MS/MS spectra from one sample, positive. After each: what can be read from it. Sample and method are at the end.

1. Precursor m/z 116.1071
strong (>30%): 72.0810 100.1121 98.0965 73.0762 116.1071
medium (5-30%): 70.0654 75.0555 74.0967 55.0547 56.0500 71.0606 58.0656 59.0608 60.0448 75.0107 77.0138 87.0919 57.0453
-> The ion is C6H14NO+. tR 7.6 min.
Fragment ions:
  116.1071: precursor
  98.0965: C6H12N+ (H2O lost)
  74.0967: C4H12N+ (C2H2O lost)
  72.0810: C4H10N+ (C2H4O lost)
  70.0654: C4H8N+ (C2H6O lost)
  60.0448: C2H6NO+ (C4H8 lost)
  58.0656: C3H8N+ (C3H6O lost)
  56.0500: C3H6N+ (C3H8O lost)
  55.0547: C4H7+ (C2H7NO lost)

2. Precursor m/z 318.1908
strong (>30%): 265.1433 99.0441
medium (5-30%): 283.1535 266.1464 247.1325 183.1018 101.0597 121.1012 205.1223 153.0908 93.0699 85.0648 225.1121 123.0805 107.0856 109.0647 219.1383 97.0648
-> C15H28NO6+; most likely C15H24O6 as [M+NH4]+. No structure assigned. tR 2.8 min.
Fragment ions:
  283.1535: C15H23O5+ (H2O + NH3 lost)
  265.1433: C15H21O4+ (2 H2O + NH3 lost)
  247.1325: C15H19O3+ (H9NO3 lost)
  225.1121: C12H17O4+ (C3H11NO2 lost)
  219.1383: C14H19O2+ (CH9NO4 lost)
  205.1223: C13H17O2+ (C2H11NO4 lost)
  183.1018: C10H15O3+ (C5H13NO3 lost)
  153.0908: C9H13O2+ (C6H15NO4 lost)
  123.0805: C8H11O+ (C7H17NO5 lost)
  121.1012: C9H13+ (C6H15NO6 lost)
  109.0647: C7H9O+
  107.0856: C8H11+
  101.0597: C5H9O2+
  99.0441: C5H7O2+
  97.0648: C6H9O+
  93.0699: C7H9+
  85.0648: C5H9O+

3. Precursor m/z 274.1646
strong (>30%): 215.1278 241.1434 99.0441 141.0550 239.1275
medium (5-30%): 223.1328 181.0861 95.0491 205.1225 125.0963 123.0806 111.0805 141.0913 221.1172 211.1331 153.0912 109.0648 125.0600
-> The ion is C13H24NO5+. tR 2.6 min.
Fragment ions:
  239.1275: C13H19O4+ (H2O + NH3 lost)
  221.1172: C13H17O3+ (2 H2O + NH3 lost)
  215.1278: C11H19O4+ (C2H5NO lost)
  211.1331: C12H19O3+ (CH5NO2 lost)
  181.0861: C10H13O3+ (C3H11NO2 lost)
  153.0912: C9H13O2+ (C4H11NO3 lost)
  141.0913: C8H13O2+ (C5H11NO3 lost)
  141.0550: C7H9O3+ (C6H15NO2 lost)
  125.0963: C8H13O+ (C5H11NO4 lost)
  125.0600: C7H9O2+ (C6H15NO3 lost)
  123.0806: C8H11O+ (C5H13NO4 lost)
  111.0805: C7H11O+ (C6H13NO4 lost)
  109.0648: C7H9O+ (C6H15NO4 lost)
  99.0441: C5H7O2+ (C8H17NO3 lost)
  95.0491: C6H7O+ (C7H17NO4 lost)

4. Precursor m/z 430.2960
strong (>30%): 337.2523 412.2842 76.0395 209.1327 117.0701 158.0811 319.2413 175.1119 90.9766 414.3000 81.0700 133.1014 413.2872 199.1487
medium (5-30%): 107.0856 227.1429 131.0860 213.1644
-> The ion is C26H40NO4+. Class: Steroids and steroid derivatives. tR 3.9 min.
Fragment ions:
  412.2842: C26H38NO3+ (H2O lost)
  337.2523: C24H33O+ (C2H7NO3 lost)
  319.2413: C24H31+ (C2H9NO4 lost)
  227.1429: C16H19O+
  213.1644: C16H21+
  209.1327: C16H17+
  199.1487: C15H19+
  175.1119: C12H15O+
  158.0811: C7H12NO3+
  133.1014: C10H13+
  131.0860: C10H11+
  117.0701: C9H9+
  107.0856: C8H11+
  81.0700: C6H9+
  76.0395: C2H6NO2+

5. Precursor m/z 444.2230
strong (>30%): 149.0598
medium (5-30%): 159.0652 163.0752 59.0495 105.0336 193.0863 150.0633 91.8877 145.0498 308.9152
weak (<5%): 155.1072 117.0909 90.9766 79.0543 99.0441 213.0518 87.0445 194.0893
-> C21H34NO9+; most likely C21H30O9 as [M+NH4]+. No structure assigned. Class: Benzene and substituted derivatives. tR 4.2 min.
Fragment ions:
  193.0863: C11H13O3+
  163.0752: C10H11O2+
  159.0652: C7H11O4+
  155.1072: C9H15O2+
  149.0598: C9H9O2+
  145.0498: C6H9O4+
  117.0909: C6H13O2+
  105.0336: C7H5O+
  79.0543: C6H7+
  59.0495: C3H7O+

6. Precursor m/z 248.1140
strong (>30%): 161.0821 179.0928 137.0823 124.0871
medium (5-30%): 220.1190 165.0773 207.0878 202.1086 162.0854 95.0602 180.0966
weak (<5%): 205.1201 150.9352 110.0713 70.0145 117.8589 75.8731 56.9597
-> Ion formula probably C11H14N5O2+. tR 8.1 min.
Fragment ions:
  220.1190: C10H14N5O+ (CO lost)
  207.0878: C9H11N4O2+ (C2H3N lost)
  202.1086: C10H12N5+ (CH2O2 lost)
  179.0928: C8H11N4O+ (C3H3NO lost)
  165.0773: C7H9N4O+ (C4H5NO lost)
  161.0821: C8H9N4+ (C3H5NO2 lost)
  137.0823: C6H9N4+ (C5H5NO2 lost)
  124.0871: C6H10N3+ (C5H4N2O2 lost)
  110.0713: C5H8N3+ (C6H6N2O2 lost)
  95.0602: C5H7N2+ (C6H7N3O2 lost)

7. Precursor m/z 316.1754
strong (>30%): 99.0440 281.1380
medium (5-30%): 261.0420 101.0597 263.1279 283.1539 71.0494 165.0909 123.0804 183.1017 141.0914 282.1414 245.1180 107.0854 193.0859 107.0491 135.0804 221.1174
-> C15H26NO6+; most likely C15H22O6 as [M+NH4]+. No structure assigned. tR 3.0 min.
Fragment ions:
  281.1380: C15H21O5+ (H2O + NH3 lost)
  263.1279: C15H19O4+ (2 H2O + NH3 lost)
  245.1180: C15H17O3+ (H9NO3 lost)
  221.1174: C13H17O3+ (C2H9NO3 lost)
  183.1017: C10H15O3+ (C5H11NO3 lost)
  165.0909: C10H13O2+ (C5H13NO4 lost)
  141.0914: C8H13O2+ (C7H13NO4 lost)
  135.0804: C9H11O+ (C6H15NO5 lost)
  123.0804: C8H11O+ (C7H15NO5 lost)
  107.0854: C8H11+
  107.0491: C7H7O+
  101.0597: C5H9O2+
  99.0440: C5H7O2+
  71.0494: C4H7O+

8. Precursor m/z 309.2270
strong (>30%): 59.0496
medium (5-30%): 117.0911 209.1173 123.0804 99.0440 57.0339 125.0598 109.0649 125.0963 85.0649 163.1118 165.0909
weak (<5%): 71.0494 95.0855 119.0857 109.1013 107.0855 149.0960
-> C15H33O6+; most likely C15H32O6 as [M+H]+. No structure assigned. Class: Organooxygen compounds. tR 3.1 min.
Structure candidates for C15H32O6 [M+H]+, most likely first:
  PPG (5), CC(O)COC(C)COC(C)COC(C)COC(C)CO 16%
  none of these 84%
Fragment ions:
  165.0909: C10H13O2+ (C5H20O4 lost)
  163.1118: C11H15O+ (C4H18O5 lost)
  125.0963: C8H13O+ (C7H20O5 lost)
  125.0598: C7H9O2+ (C8H24O4 lost)
  123.0804: C8H11O+ (C7H22O5 lost)
  119.0857: C9H11+ (C6H22O6 lost)
  117.0911: C6H13O2+ (C9H20O4 lost)
  109.0649: C7H9O+
  99.0440: C5H7O2+
  95.0855: C7H11+
  85.0649: C5H9O+
  71.0494: C4H7O+
  59.0496: C3H7O+
  57.0339: C3H5O+

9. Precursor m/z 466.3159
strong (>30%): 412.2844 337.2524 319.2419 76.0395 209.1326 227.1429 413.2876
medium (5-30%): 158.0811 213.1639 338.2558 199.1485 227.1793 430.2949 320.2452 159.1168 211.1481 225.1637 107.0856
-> C26H43NO6, seen as [M+H]+. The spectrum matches glycocholic acid, CC(CCC(=O)NCC(=O)O)C1CCC2C3C(O)CC4CC(O)CCC4(C)C3CC(O)C12C (MSI level 2). Regioisomers cannot be ruled out by MS2. Belongs to Lipids and lipid-like molecules > Steroids and steroid derivatives. tR 3.9 min.
Fragment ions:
  430.2949: C26H40NO4+ (2 H2O lost)
  412.2844: C26H38NO3+ (3 H2O lost)
  337.2524: C24H33O+ (C2H11NO5 lost)
  319.2419: C24H31+ (C2H13NO6 lost)
  227.1793: C17H23+
  227.1429: C16H19O+
  225.1637: C17H21+
  213.1639: C16H21+
  211.1481: C16H19+
  209.1326: C16H17+
  199.1485: C15H19+
  159.1168: C12H15+
  158.0811: C7H12NO3+ from *C(C)CCC(=O)NCC(=O)O
  107.0856: C8H11+
  76.0395: C2H6NO2+

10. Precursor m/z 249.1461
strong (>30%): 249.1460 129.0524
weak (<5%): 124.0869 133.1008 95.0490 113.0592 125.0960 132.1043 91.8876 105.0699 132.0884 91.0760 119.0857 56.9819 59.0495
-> C13H22NaO3+; most likely C13H22O3 as [M+Na]+. No structure assigned. Another ion of the same compound would help confirm this. tR 3.4 min.
Fragment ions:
  249.1460: precursor
  133.1008: C10H13+ (C3H9NaO3 lost)
  129.0524: C4H10NaO3+ (C9H12 lost)
  125.0960: C8H13O+ (C5H9NaO2 lost)
  119.0857: C9H11+ (C4H11NaO3 lost)
  113.0592: C6H9O2+ (C7H13NaO lost)
  105.0699: C8H9+ (C5H13NaO3 lost)
  95.0490: C6H7O+ (C7H15NaO2 lost)
  91.0760: C4H11O2+ (C9H11NaO lost)
  59.0495: C3H7O+ (C10H15NaO2 lost)

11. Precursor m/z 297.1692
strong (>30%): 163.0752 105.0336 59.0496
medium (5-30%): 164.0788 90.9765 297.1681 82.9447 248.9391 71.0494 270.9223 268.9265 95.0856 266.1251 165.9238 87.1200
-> C16H25O5+; most likely C16H24O5 as [M+H]+. No structure assigned. tR 4.2 min.
Structure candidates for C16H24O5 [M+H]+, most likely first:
  CC(CO)OCC(C)OCC(C)OC(=O)c1ccccc1 30%
  2-[2-(2-hydroxypropoxy)propoxy]propyl benzoate, CC(O)COC(C)COC(C)COC(=O)c1ccccc1 7%
  none of these 63%
Fragment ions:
  297.1681: precursor
  163.0752: C10H11O2+ (C6H14O3 lost)
  105.0336: C7H5O+ (C9H20O4 lost)
  95.0856: C7H11+
  71.0494: C4H7O+
  59.0496: C3H7O+

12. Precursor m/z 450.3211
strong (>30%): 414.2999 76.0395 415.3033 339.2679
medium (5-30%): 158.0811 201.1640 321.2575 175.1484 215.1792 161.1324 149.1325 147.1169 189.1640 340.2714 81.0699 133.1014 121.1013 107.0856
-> Neutral formula C26H43NO5 ([M+H]+); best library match Glycoursodeoxycholic acid, SMILES C1CC2C(C(O)CC3CC(O)CCC32C)C2CCC(C(C)CCC(=O)NCC(=O)O)C12C. tR 4.3 min.
Fragment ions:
  414.2999: C26H40NO3+ (2 H2O lost)
  339.2679: C24H35O+ (C2H9NO4 lost)
  321.2575: C24H33+ (C2H11NO5 lost)
  215.1792: C16H23+
  201.1640: C15H21+
  189.1640: C14H21+
  175.1484: C13H19+
  161.1324: C12H17+
  158.0811: C7H12NO3+ from *C(C)CCC(=O)NCC(=O)O
  149.1325: C11H17+
  147.1169: C11H15+
  133.1014: C10H13+
  121.1013: C9H13+
  107.0856: C8H11+
  81.0699: C6H9+
  76.0395: C2H6NO2+

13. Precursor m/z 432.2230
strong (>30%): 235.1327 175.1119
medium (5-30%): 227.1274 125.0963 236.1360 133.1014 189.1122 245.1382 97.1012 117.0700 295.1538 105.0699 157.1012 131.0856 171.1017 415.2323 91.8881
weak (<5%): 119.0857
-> C20H34NO9+; most likely C20H30O9 as [M+NH4]+. No structure assigned. tR 4.0 min.
Fragment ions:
  295.1538: C16H23O5+ (C4H11NO4 lost)
  245.1382: C12H21O5+ (C8H13NO4 lost)
  235.1327: C14H19O3+ (C6H15NO6 lost)
  227.1274: C12H19O4+
  189.1122: C9H17O4+
  175.1119: C12H15O+
  171.1017: C9H15O3+
  157.1012: C12H13+
  133.1014: C10H13+
  131.0856: C10H11+
  125.0963: C8H13O+
  119.0857: C9H11+
  117.0700: C9H9+
  105.0699: C8H9+
  97.1012: C7H13+

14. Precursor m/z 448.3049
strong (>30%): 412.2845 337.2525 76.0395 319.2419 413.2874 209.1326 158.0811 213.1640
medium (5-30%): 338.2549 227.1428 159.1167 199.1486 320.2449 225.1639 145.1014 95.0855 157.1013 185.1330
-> C26H43NO6, seen as [M+H-H2O]+. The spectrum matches glycocholic acid, CC(CCC(=O)NCC(=O)O)C1CCC2C3C(O)CC4CC(O)CCC4(C)C3CC(O)C12C (MSI level 2). Class: Lipids and lipid-like molecules > Steroids and steroid derivatives. tR 3.9 min.
Fragment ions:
  412.2845: C26H38NO3+ (2 H2O lost)
  337.2525: C24H33O+ (C2H9NO4 lost)
  319.2419: C24H31+ (C2H11NO5 lost)
  227.1428: C16H19O+
  225.1639: C17H21+
  213.1640: C16H21+
  209.1326: C16H17+
  199.1486: C15H19+
  185.1330: C14H17+
  159.1167: C12H15+
  158.0811: C7H12NO3+ from *C(C)CCC(=O)NCC(=O)O
  157.1013: C12H13+
  145.1014: C11H13+
  95.0855: C7H11+
  76.0395: C2H6NO2+

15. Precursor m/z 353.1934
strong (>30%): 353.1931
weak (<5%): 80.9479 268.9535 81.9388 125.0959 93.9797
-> Unknown. tR 2.7 min.

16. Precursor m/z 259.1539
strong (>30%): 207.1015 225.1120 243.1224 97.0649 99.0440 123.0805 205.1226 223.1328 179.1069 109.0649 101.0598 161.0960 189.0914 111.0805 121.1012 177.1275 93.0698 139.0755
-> C13H23O5+; most likely C13H22O5 as [M+H]+. No structure assigned. tR 2.5 min.
Fragment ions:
  243.1224: C12H19O5+ (CH4 lost)
  225.1120: C12H17O4+ (CH6O lost)
  223.1328: C13H19O3+ (2 H2O lost)
  207.1015: C12H15O3+ (CH8O2 lost)
  205.1226: C13H17O2+ (3 H2O lost)
  189.0914: C12H13O2+ (CH10O3 lost)
  179.1069: C11H15O2+ (C2H8O3 lost)
  177.1275: C12H17O+ (CH6O4 lost)
  161.0960: C11H13O+ (C2H10O4 lost)
  139.0755: C8H11O2+ (C5H12O3 lost)
  123.0805: C8H11O+ (C5H12O4 lost)
  121.1012: C9H13+ (C4H10O5 lost)
  111.0805: C7H11O+ (C6H12O4 lost)
  109.0649: C7H9O+ (C6H14O4 lost)
  101.0598: C5H9O2+ (C8H14O3 lost)
  99.0440: C5H7O2+ (C8H16O3 lost)
  97.0649: C6H9O+ (C7H14O4 lost)
  93.0698: C7H9+ (C6H14O5 lost)

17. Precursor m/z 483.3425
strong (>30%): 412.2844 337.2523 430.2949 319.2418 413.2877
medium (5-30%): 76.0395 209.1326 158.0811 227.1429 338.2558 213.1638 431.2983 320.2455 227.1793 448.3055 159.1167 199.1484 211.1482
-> C26H43NO6, seen as [M+NH4]+. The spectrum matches glycocholic acid, CC(CCC(=O)NCC(=O)O)C1CCC2C3C(O)CC4CC(O)CCC4(C)C3CC(O)C12C (MSI level 2). (Steroids and steroid derivatives). tR 3.9 min.
Fragment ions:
  430.2949: C26H40NO4+ (2 H2O + NH3 lost)
  412.2844: C26H38NO3+ (H9NO3 lost)
  337.2523: C24H33O+ (C2H14N2O5 lost)
  319.2418: C24H31+ (C2H16N2O6 lost)
  227.1793: C17H23+
  227.1429: C16H19O+
  213.1638: C16H21+
  211.1482: C16H19+
  209.1326: C16H17+
  199.1484: C15H19+
  159.1167: C12H15+
  158.0811: C7H12NO3+ from *C(C)CCC(=O)NCC(=O)O
  76.0395: C2H6NO2+

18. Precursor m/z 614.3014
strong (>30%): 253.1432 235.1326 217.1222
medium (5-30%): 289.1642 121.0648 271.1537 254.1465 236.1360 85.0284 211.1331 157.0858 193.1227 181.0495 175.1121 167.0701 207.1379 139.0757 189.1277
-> C26H48NO15+; most likely C26H44O15 as [M+NH4]+. No structure assigned. Class: Fatty Acyls. tR 2.8 min.
Fragment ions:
  289.1642: C14H25O6+
  271.1537: C14H23O5+
  253.1432: C14H21O4+
  235.1326: C14H19O3+
  217.1222: C14H17O2+
  211.1331: C12H19O3+
  207.1379: C13H19O2+
  193.1227: C12H17O2+
  189.1277: C13H17O+
  181.0495: C9H9O4+
  175.1121: C12H15O+
  167.0701: C9H11O3+
  157.0858: C8H13O3+
  139.0757: C8H11O2+
  121.0648: C8H9O+
  85.0284: C4H5O2+

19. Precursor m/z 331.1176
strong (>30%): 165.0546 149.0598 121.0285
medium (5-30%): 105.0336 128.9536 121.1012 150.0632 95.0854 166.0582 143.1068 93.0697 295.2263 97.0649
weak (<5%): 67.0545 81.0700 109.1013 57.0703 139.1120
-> C18H19O6+; most likely C18H18O6 as [M+H]+. No structure assigned. tR 4.3 min.
Structure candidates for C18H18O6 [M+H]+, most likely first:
  O=C(OCCOCCOC(=O)c1ccc(O)cc1)c1ccccc1 (in silico) 15%
  O=C(OCCOCCOC(=O)c1ccccc1O)c1ccccc1 (in silico) 3%
  none of these 82%
Fragment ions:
  165.0546: C9H9O3+ (C9H10O3 lost)
  149.0598: C9H9O2+ (C9H10O4 lost)
  121.1012: C9H13+
  121.0285: C7H5O2+
  109.1013: C8H13+
  105.0336: C7H5O+
  97.0649: C6H9O+
  95.0854: C7H11+
  93.0697: C7H9+
  81.0700: C6H9+
  67.0545: C5H7+
  57.0703: C4H9+

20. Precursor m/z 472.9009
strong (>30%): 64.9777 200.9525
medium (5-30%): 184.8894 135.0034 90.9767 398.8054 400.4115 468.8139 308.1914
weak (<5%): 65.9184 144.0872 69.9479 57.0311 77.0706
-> Not annotated. tR 7.0 min.

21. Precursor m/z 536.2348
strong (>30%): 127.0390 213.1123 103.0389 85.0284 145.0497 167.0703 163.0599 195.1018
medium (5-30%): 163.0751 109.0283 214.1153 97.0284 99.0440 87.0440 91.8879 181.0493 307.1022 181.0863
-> C23H38NO13+; most likely C23H34O13 as [M+NH4]+. No structure assigned. tR 2.6 min.
Fragment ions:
  307.1022: C12H19O9+
  213.1123: C11H17O4+
  195.1018: C11H15O3+
  181.0863: C10H13O3+
  181.0493: C9H9O4+
  167.0703: C9H11O3+
  163.0751: C10H11O2+
  163.0599: C6H11O5+
  145.0497: C6H9O4+
  127.0390: C6H7O3+
  109.0283: C6H5O2+
  103.0389: C4H7O3+
  99.0440: C5H7O2+
  97.0284: C5H5O2+
  87.0440: C4H7O2+
  85.0284: C4H5O2+

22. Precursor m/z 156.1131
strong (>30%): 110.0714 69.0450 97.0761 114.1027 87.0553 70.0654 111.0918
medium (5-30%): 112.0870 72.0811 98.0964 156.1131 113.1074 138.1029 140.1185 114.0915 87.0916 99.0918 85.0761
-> The ion is C7H14N3O+. tR 7.5 min.
Fragment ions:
  156.1131: precursor
  138.1029: C7H12N3+ (H2O lost)
  114.1027: C5H12N3+ (C2H2O lost)
  114.0915: C6H12NO+ (CH2N2 lost)
  113.1074: C6H13N2+ (HNCO lost)
  112.0870: C5H10N3+ (C2H4O lost)
  111.0918: C6H11N2+ (CH3NO lost)
  110.0714: C5H8N3+ (C2H6O lost)
  99.0918: C5H11N2+ (C2H3NO lost)
  98.0964: C6H12N+ (CH2N2O lost)
  97.0761: C5H9N2+ (C2H5NO lost)
  87.0916: C4H11N2+ (C3H3NO lost)
  87.0553: C3H7N2O+ (C4H7N lost)
  85.0761: C4H9N2+ (C3H5NO lost)
  72.0811: C4H10N+ (C3H4N2O lost)
  70.0654: C4H8N+ (C3H6N2O lost)
  69.0450: C3H5N2+ (C4H9NO lost)

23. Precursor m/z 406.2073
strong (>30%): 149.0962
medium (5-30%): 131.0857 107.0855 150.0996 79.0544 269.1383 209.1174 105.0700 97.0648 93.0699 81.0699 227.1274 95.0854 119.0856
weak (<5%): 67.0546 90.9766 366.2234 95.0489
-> C18H32NO9+; most likely C18H28O9 as [M+NH4]+. No structure assigned. tR 3.8 min.
Structure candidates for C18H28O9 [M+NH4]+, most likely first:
  CC(=O)OCC(OC(C)=O)C1(C)CCC(C(C)(COC(C)=O)OC(C)=O)O1 11%
  none of these 89%
Fragment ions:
  269.1383: C14H21O5+ (C4H11NO4 lost)
  227.1274: C12H19O4+ (C6H13NO5 lost)
  209.1174: C12H17O3+ (C6H15NO6 lost)
  149.0962: C10H13O+
  131.0857: C10H11+
  119.0856: C9H11+
  107.0855: C8H11+
  105.0700: C8H9+
  97.0648: C6H9O+
  95.0854: C7H11+
  93.0699: C7H9+
  81.0699: C6H9+
  79.0544: C6H7+
  67.0546: C5H7+

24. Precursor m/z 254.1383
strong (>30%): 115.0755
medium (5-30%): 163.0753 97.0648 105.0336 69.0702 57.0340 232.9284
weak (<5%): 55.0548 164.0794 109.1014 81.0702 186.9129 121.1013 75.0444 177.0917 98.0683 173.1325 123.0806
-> C13H20NO4+; most likely C13H16O4 as [M+NH4]+. No structure assigned. Class: Benzene and substituted derivatives. tR 4.1 min.
Fragment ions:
  163.0753: C10H11O2+ (C3H9NO2 lost)
  115.0755: C6H11O2+ (C7H9NO2 lost)
  105.0336: C7H5O+ (C6H15NO3 lost)
  97.0648: C6H9O+ (C7H11NO3 lost)
  69.0702: C5H9+ (C8H11NO4 lost)
  57.0340: C3H5O+ (C10H15NO3 lost)

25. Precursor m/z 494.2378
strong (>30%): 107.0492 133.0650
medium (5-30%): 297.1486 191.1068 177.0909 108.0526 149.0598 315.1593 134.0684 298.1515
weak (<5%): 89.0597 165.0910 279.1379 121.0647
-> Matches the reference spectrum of 1,7-bis(4-hydroxyphenyl)-5-[(2R,3R,4S,5S,6R)-3,4,5-trihydroxy-6-(hydroxymethyl)oxan-2-yl]oxyheptan-3-one. Formula C25H32O9, ion [M+NH4]+, structure O1C(CO)C(O)C(O)C(O)C1OC(CCc1ccc(O)cc1)CC(=O)CCc1ccc(O)cc1. Regioisomers cannot be ruled out by MS2. Belongs to Phenylpropanoids and polyketides > Diarylheptanoids. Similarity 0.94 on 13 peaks. tR 3.1 min.
Fragment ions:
  315.1593: C19H23O4+ (C6H13NO5 lost)
  297.1486: C19H21O3+ (C6H15NO6 lost)
  191.1068: C12H15O2+
  177.0909: C11H13O2+
  165.0910: C10H13O2+
  149.0598: C9H9O2+
  133.0650: C9H9O+
  121.0647: C8H9O+
  107.0492: C7H7O+

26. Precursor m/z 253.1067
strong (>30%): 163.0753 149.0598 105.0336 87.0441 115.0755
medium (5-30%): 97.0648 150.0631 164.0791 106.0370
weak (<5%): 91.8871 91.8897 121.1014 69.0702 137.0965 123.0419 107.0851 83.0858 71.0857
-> C13H17O5+; most likely C13H16O5 as [M+H]+. No structure assigned. tR 4.0 min.
Fragment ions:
  163.0753: C10H11O2+ (C3H6O3 lost)
  149.0598: C9H9O2+ (C4H8O3 lost)
  115.0755: C6H11O2+ (C7H6O3 lost)
  105.0336: C7H5O+ (C6H12O4 lost)
  97.0648: C6H9O+ (C7H8O4 lost)
  87.0441: C4H7O2+ (C9H10O3 lost)

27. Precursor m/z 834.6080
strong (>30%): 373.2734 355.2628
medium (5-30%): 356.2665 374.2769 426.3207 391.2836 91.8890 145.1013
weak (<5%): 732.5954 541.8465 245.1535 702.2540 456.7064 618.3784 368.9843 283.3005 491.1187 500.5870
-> The ion is C48H84NO10+. Class: Steroids and steroid derivatives. tR 4.3 min.
Fragment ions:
  426.3207: C24H44NO5+
  391.2836: C24H39O4+
  373.2734: C24H37O3+
  355.2628: C24H35O2+
  245.1535: C16H21O2+
  145.1013: C11H13+

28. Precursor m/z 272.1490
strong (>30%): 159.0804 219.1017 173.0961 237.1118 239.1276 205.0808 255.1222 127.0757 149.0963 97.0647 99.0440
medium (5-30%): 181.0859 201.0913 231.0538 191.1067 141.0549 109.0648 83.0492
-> C13H22NO5+; most likely C13H18O5 as [M+NH4]+. No structure assigned. tR 2.7 min.
Fragment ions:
  255.1222: C13H19O5+ (NH3 lost)
  237.1118: C13H17O4+ (H2O + NH3 lost)
  219.1017: C13H15O3+ (2 H2O + NH3 lost)
  201.0913: C13H13O2+ (H9NO3 lost)
  191.1067: C12H15O2+ (CH7NO3 lost)
  181.0859: C10H13O3+ (C3H9NO2 lost)
  173.0961: C12H13O+ (CH9NO4 lost)
  159.0804: C11H11O+ (C2H11NO4 lost)
  149.0963: C10H13O+ (C3H9NO4 lost)
  141.0549: C7H9O3+ (C6H13NO2 lost)
  127.0757: C7H11O2+ (C6H11NO3 lost)
  109.0648: C7H9O+ (C6H13NO4 lost)
  99.0440: C5H7O2+ (C8H15NO3 lost)
  97.0647: C6H9O+ (C7H13NO4 lost)
  83.0492: C5H7O+ (C8H15NO4 lost)

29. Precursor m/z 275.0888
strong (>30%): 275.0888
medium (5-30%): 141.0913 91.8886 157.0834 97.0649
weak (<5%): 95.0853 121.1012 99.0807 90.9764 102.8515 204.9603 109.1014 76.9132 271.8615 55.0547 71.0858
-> C13H16NaO5+; most likely C13H16O5 as [M+Na]+. No structure assigned. Class: Benzene and substituted derivatives. Another ion of the same compound would help confirm this. tR 4.0 min.
Fragment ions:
  275.0888: precursor
  141.0913: C8H13O2+ (C5H3NaO3 lost)
  121.1012: C9H13+ (C4H3NaO5 lost)
  109.1014: C8H13+ (C5H3NaO5 lost)
  99.0807: C6H11O+ (C7H5NaO4 lost)
  97.0649: C6H9O+ (C7H7NaO4 lost)
  95.0853: C7H11+ (C6H5NaO5 lost)
  71.0858: C5H11+
  55.0547: C4H7+

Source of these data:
Organism: Homo sapiens
MS platform: Q Exactive
Material: stool
Method: positive mode, Q Exactive
Clinical group: schizophrenia
Data set: Schizophrenia and aging study
Keywords: Metabolomics, Stool, LC/MS
